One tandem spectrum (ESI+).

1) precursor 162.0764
58.0656   20 C3H8N+ loss of C3H4O4 / 60.0449   28 C2H6NO+ loss of C4H6O3 / 60.0813   29 C3H10N+ loss of C3H2O4 / 61.0289   21 C2H5O2+ loss of C4H7NO2 / 69.0339   29 C4H5O+ loss of C2H7NO3 /
70.0654   11 C4H8N+ loss of C2H4O4 / 72.0447   34 C3H6NO+ loss of C3H6O3 / 72.0811   100 C4H10N+ loss of C2H2O4 / 73.0287   18 C3H5O2+ loss of C3H7NO2 / 84.0446   25 C4H6NO+ loss of C2H6O3 /
84.0810   96 C5H10N+ loss of CH2O4 / 84.9599   50 / 85.0286   47 C4H5O2+ loss of C2H7NO2 / 96.0445   54 C5H6NO+ loss of CH6O3 / 97.0285   86 C5H5O2+ loss of CH7NO2 /
98.0602   27 C5H8NO+ loss of CH2O2 + H2O / 102.9703   10 / 105.0337   12 / 112.1120   11 / 115.0391   24 C5H7O3+ loss of CH5NO /
126.0914   92 / 127.0390   27 C6H7O3+ loss of H2O + NH3 / 130.0865   12 / 139.9822   21 / 144.0656   64 C6H10NO3+ loss of H2O /
144.1020   54 / 156.9748   10 / 162.0763   54 precursor
Call: The ion is C6H12NO4+. Confidence 1.00. Retention 14 s.
Chance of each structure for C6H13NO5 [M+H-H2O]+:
- 3-amino-3-deoxy-glucopyranose, NC1C(O)C(O)OC(CO)C1O, p=0.08
- 2-amino-6-(hydroxymethyl)oxane-3,4,5-triol, NC1OC(CO)C(O)C(O)C1O, p=0.06
- 1-amino-3,4,5,6-tetrahydroxyhexan-2-one, NCC(=O)C(O)C(O)C(O)CO, p=0.04
- Glucosamine, NC1C(O)OC(CO)C(O)C1O, p=0.03
- 6-(aminomethyl)oxane-2,3,4,5-tetrol, NCC1OC(O)C(O)C(O)C1O, p=0.03
- none of these, p=0.76

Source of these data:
Sample origin: Mus musculus
Mass spectrometer: Q Exactive
This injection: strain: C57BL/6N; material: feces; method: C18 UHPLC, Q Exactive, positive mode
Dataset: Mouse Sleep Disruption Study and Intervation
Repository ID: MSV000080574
